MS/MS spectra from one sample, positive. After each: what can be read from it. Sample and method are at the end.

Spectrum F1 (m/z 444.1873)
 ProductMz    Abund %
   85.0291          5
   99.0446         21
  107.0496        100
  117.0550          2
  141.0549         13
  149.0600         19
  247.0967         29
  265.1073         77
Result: Likely formula C20H26O10 ([M+NH4]+, ion C20H30NO10+). Confidence 0.80. Elutes at 9.2 min.
Peaks: 85.0291 = C4H5O2+ | 99.0446 = C5H7O2+ | 107.0496 = C7H7O+ | 141.0549 = C7H9O3+ | 149.0600 = C9H9O2+ | 247.0967 = C14H15O4+ loss of C6H15NO6 | 265.1073 = C14H17O5+ loss of C6H13NO5

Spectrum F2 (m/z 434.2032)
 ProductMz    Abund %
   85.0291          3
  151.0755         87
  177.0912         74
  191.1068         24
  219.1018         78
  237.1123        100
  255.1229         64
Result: Likely formula C19H28O10 ([M+NH4]+, ion C19H32NO10+). Likely class: Fatty Acyls. Confidence 0.99. Elutes at 9.6 min.
Peaks: 151.0755 = C9H11O2+ | 177.0912 = C11H13O2+ | 191.1068 = C12H15O2+ | 219.1018 = C13H15O3+ | 237.1123 = C13H17O4+ loss of C6H15NO6 | 255.1229 = C13H19O5+ loss of C6H13NO5

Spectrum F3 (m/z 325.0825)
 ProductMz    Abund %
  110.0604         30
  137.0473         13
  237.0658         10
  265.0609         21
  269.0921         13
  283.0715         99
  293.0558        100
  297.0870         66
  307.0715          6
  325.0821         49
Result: Likely formula C17H12N2O5 ([M+H]+, ion C17H13N2O5+). Confidence 0.75. Elutes at 9.6 min.
Peaks: 137.0473 = C7H7NO2+• | 237.0658 = C14H9N2O2+ loss of C3H4O3 | 265.0609 = C15H9N2O3+ loss of C2H4O2 | 269.0921 = C15H13N2O3+ loss of C2O2 | 283.0715 = C15H11N2O4+ loss of C2H2O | 293.0558 = C16H9N2O4+ loss of CH4O | 297.0870 = C16H13N2O4+ loss of CO | 307.0715 = C17H11N2O4+ loss of H2O | 325.0821 = C17H13N2O5+ (precursor)

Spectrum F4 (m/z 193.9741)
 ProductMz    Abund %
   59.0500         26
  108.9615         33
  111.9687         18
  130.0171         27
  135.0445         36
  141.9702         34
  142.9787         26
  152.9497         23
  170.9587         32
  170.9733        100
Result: No confident match or formula. Elutes at 9.6 min.

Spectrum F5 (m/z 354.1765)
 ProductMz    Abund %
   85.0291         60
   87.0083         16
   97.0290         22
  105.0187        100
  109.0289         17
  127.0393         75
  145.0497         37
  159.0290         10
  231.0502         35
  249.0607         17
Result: Likely formula C14H24O9 ([M+NH4]+, ion C14H28NO9+). Confidence 0.99. Elutes at 9.9 min.
Peaks: 85.0291 = C4H5O2+ | 87.0083 = C3H3O3+ | 97.0290 = C5H5O2+ | 105.0187 = C3H5O4+ | 109.0289 = C6H5O2+ | 127.0393 = C6H7O3+ | 145.0497 = C6H9O4+ | 159.0290 = C6H7O5+ loss of C8H21NO4
Chance of each structure for C14H24O9 [M+NH4]+: CC(C)CCOC1OC(COC(=O)CC(=O)O)C(O)C(O)C1O (in silico) 7% | CCCCCOC1OC(COC(=O)CC(=O)O)C(O)C(O)C1O (in silico) 5% | none of these 88%

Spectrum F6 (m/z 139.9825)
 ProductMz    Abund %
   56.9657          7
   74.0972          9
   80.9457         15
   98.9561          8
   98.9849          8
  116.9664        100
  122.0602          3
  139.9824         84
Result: Not annotated. Elutes at 9.9 min.

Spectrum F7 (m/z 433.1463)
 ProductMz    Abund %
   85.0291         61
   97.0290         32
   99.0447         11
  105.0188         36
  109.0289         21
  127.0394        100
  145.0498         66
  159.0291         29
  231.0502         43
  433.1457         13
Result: Likely formula C17H21NO11 ([M+NH4]+, ion C17H25N2O11+). Confidence 0.95. Elutes at 10.0 min.
Peaks: 85.0291 = C4H5O2+ | 97.0290 = C5H5O2+ | 99.0447 = C5H7O2+ | 105.0188 = C3H5O4+ | 109.0289 = C6H5O2+ | 127.0394 = C6H7O3+ | 145.0498 = C6H9O4+ | 159.0291 = C6H7O5+ | 231.0502 = C9H11O7+ | 433.1457 = C17H25N2O11+ (precursor)
Chance of each structure for C17H21NO11 [M+NH4]+: N#CC=C1C=CC(O)C(O)C1OC1OC(COC(=O)CC(=O)O)C(O)C(O)C1O (in silico) 7% | O=C(O)CC(=O)OCC1OC(Oc2ccc(CC[N+](=O)[O-])cc2)C(O)C(O)C1O (in silico) 4% | none of these 89%

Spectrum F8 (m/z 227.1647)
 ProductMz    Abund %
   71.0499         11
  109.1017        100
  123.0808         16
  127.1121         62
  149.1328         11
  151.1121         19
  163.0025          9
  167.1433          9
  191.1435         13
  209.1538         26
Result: The ion is C13H23O3+. Confidence 1.00. Elutes at 10.0 min.
Peaks: 71.0499 = C4H7O+ loss of C9H16O2 | 109.1017 = C8H13+ loss of C5H10O3 | 123.0808 = C8H11O+ loss of C5H12O2 | 127.1121 = C8H15O+ loss of C5H8O2 | 149.1328 = C11H17+ loss of C2H6O3 | 151.1121 = C10H15O+ loss of C3H8O2 | 167.1433 = C11H19O+ loss of C2H4O2 | 191.1435 = C13H19O+ loss of 2 H2O | 209.1538 = C13H21O2+ loss of H2O

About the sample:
Source: Piper methysticum
Instrument: Q Exactive
Sample: material: stem; strain: Honokane
Title: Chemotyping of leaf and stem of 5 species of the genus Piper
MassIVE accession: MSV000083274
